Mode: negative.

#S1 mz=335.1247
59.014 6 C2H3O2-
80.051 6 C5H6N-
94.066 17 C6H8N-
108.046 17 C6H6NO-
110.061 4
120.046 9 C7H6NO-
122.025 8 C6H4NO2-
122.061 5 C7H8NO-
124.077 7 C7H10NO-
136.041 2
138.056 9 C7H8NO2-
148.040 7 C8H6NO2-
150.056 8 C8H8NO2-
166.051 98 C8H8NO3-
167.055 5
182.046 3
194.045 6
210.041 100 C9H8NO5-
211.043 6
215.120 7 C13H15N2O-
317.112 6
335.125 35 precursor
Which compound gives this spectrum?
Ion formula C16H19N2O6-; adduct and structure open. CE 27.5.

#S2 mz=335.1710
55.019 1
57.034 1
59.014 13 C2H3O2-
71.014 12 C3H3O2-
72.993 1
73.029 3 C3H5O2-
83.014 3 C4H3O2-
85.029 5 C4H5O2-
87.009 1 C3H3O3-
89.024 1 C3H5O3-
97.029 1
101.024 7 C4H5O3-
111.009 1
113.025 3 C5H5O3-
127.113 2 C8H15O-
135.045 2 C8H7O2-
155.108 1 C9H15O2-
173.118 34 C9H17O3-
174.121 1
201.114 1
317.161 3 C15H25O7- loss of H2O
335.171 100 precursor
Best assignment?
Ion C15H27O8-, likely [M-H]- of C15H28O8; structure open. CE 27.5.
Ranked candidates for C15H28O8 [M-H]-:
  O=C(O)CCCCCCCCOC1OC(CO)C(O)C(O)C1O (in silico) 16%
  something else 84%

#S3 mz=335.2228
57.034 8 C3H5O-
59.014 10 C2H3O2-
67.935 5
71.014 5 C3H3O2-
97.066 15 C6H9O-
111.081 11 C7H11O-
153.129 5 C10H17O-
179.145 37 C12H19O-
181.159 9
193.160 35 C13H21O-
195.138 5
207.139 9
209.155 72 C13H21O2-
210.157 5
219.140 6 C14H19O2-
237.149 100 C14H21O3- loss of C6H10O
238.153 10
239.164 13
273.222 12
291.232 5
317.211 65
335.222 62 precursor
Identity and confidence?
Ion formula C20H31O4-; adduct and structure open. CE 27.5.

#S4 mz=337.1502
59.014 100 C2H3O2-
71.014 3
101.024 3
191.057 2
Annotation?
Ion formula C14H25O9-; adduct and structure open. CE 27.5.

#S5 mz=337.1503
59.014 100 C2H3O2-
69.996 2
71.014 6 C3H3O2-
85.030 2
101.025 4
113.025 2
115.077 2
161.045 4 C6H9O5-
277.129 3
337.151 2 precursor
What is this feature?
Ion formula C14H25O9-; adduct and structure open. CE 27.5.

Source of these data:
Source given for the study: Boehmeria nivea
Acquired on: Q Exactive
Project: Reference metabolome of Boehmeria nivea, several tissues, redundant spectra removed
